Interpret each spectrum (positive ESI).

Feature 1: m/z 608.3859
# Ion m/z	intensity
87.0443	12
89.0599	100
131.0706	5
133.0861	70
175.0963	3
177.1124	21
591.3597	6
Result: C26H54O14, [M+NH4]+: HO-PEG13-OH or an isomer (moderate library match). OCCOCCOCCOCCOCCOCCOCCOCCOCCOCCOCCOCCOCCO. Retention time: 4.6 min.
Peak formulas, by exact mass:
- 87.0443 = C4H7O2+
- 89.0599 = C4H9O2+
- 133.0861 = C6H13O3+
- 177.1124 = C8H17O4+

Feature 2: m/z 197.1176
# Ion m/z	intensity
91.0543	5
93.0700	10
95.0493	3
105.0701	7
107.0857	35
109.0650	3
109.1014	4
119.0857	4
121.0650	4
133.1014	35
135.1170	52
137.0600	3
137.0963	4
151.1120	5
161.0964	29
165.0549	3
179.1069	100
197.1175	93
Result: Loliolide, C11H16O3, [M+H]+, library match (level 2). SMILES CC1(C)CC(O)CC2(C)OC(=O)C=C12. Compound class: Benzofurans. Retention time: 4.9 min.
Peak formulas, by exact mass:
- 91.0543 = C7H7+ (C4H10O3 lost)
- 93.0700 = C7H9+ (C4H8O3 lost)
- 95.0493 = C6H7O+ (C5H10O2 lost)
- 105.0701 = C8H9+ (C3H8O3 lost)
- 107.0857 = C8H11+ (C3H6O3 lost)
- 109.0650 = C7H9O+ (C4H8O2 lost)
- 109.1014 = C8H13+ (C3H4O3 lost)
- 119.0857 = C9H11+ (C2H6O3 lost)
- 121.0650 = C8H9O+ (C3H8O2 lost)
- 133.1014 = C10H13+ (CH2O2 + H2O lost)
- 135.1170 = C10H15+ (CH2O3 lost)
- 137.0600 = C8H9O2+ (C3H8O lost)
- 137.0963 = C9H13O+ (C2H4O2 lost)
- 151.1120 = C10H15O+ (CH2O2 lost)
- 161.0964 = C11H13O+ (2 H2O lost)
- 179.1069 = C11H15O2+ (H2O lost)
- 197.1175 = C11H17O3+ precursor

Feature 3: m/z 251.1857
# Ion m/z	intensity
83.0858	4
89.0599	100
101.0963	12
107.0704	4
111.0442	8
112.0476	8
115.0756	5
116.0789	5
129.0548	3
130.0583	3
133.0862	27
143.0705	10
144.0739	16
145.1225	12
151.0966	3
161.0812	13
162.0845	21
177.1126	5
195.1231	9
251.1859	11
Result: Level 3: C12H26O5 | [M+H]+ | Tetraethyleneglycol monobutyl ether or isomer | CCCCOCCOCCOCCOCCO. Retention time: 5.6 min.
Peak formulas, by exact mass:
- 83.0858 = C6H11+ (C6H16O5 lost)
- 89.0599 = C4H9O2+ (C8H18O3 lost)
- 101.0963 = C6H13O+ (C6H14O4 lost)
- 107.0704 = C4H11O3+ (C8H16O2 lost)
- 133.0862 = C6H13O3+ (C6H14O2 lost)
- 145.1225 = C8H17O2+ (C4H10O3 lost)
- 151.0966 = C6H15O4+ (C6H12O lost)
- 177.1126 = C8H17O4+ (C4H10O lost)
- 195.1231 = C8H19O5+ (C4H8 lost)
- 251.1859 = C12H27O5+ precursor

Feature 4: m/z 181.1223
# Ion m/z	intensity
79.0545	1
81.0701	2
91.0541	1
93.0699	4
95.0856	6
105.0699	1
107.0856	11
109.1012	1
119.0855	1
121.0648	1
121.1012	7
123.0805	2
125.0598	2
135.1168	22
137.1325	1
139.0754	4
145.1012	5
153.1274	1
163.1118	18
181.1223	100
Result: C11H16O2, seen as [M+H]+. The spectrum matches Dihydroactinidiolide, CC1(C)CCCC2(C)OC(=O)C=C12 (MSI level 2). Belongs to Organoheterocyclic compounds > Benzofurans. Retention time: 7.8 min.
Peak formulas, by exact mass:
- 79.0545 = C6H7+ (C5H10O2 lost)
- 81.0701 = C6H9+ (C5H8O2 lost)
- 91.0541 = C7H7+ (C4H10O2 lost)
- 93.0699 = C7H9+ (C4H8O2 lost)
- 95.0856 = C7H11+ (C4H6O2 lost)
- 105.0699 = C8H9+ (C3H8O2 lost)
- 107.0856 = C8H11+ (C3H6O2 lost)
- 109.1012 = C8H13+ (C3H4O2 lost)
- 119.0855 = C9H11+ (C2H6O2 lost)
- 121.0648 = C8H9O+ (C3H8O lost)
- 121.1012 = C9H13+ (C2H4O2 lost)
- 123.0805 = C8H11O+ (C3H6O lost)
- 125.0598 = C7H9O2+ (C4H8 lost)
- 135.1168 = C10H15+ (CH2O2 lost)
- 137.1325 = C10H17+ (CO2 lost)
- 139.0754 = C8H11O2+ (C3H6 lost)
- 145.1012 = C11H13+ (2 H2O lost)
- 153.1274 = C10H17O+ (CO lost)
- 163.1118 = C11H15O+ (H2O lost)
- 181.1223 = C11H17O2+ precursor

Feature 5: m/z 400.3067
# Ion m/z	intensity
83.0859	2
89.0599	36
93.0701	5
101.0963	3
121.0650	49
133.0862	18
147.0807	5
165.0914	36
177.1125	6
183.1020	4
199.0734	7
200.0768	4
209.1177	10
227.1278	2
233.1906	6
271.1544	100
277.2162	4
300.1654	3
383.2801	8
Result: C22H38O5, [M+NH4]+: misoprostol or an isomer (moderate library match). CCCCC(C)(O)CC=CC1C(O)CC(=O)C1CCCCCCC(=O)OC The isomer Unoprostone (CCCCCCCC(=O)CCC1C(O)CC(O)C1CC=CCCCC(=O)O) fits about as well. Compound class: Lipids and lipid-like molecules > Fatty Acyls. Retention time: 10.4 min.
Peak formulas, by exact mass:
- 121.0650 = C8H9O+
- 165.0914 = C10H13O2+
- 271.1544 = C14H23O5+ (C8H19N lost)

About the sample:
Source given for the study: environmental samples
Instrument: Q Exactive
Sample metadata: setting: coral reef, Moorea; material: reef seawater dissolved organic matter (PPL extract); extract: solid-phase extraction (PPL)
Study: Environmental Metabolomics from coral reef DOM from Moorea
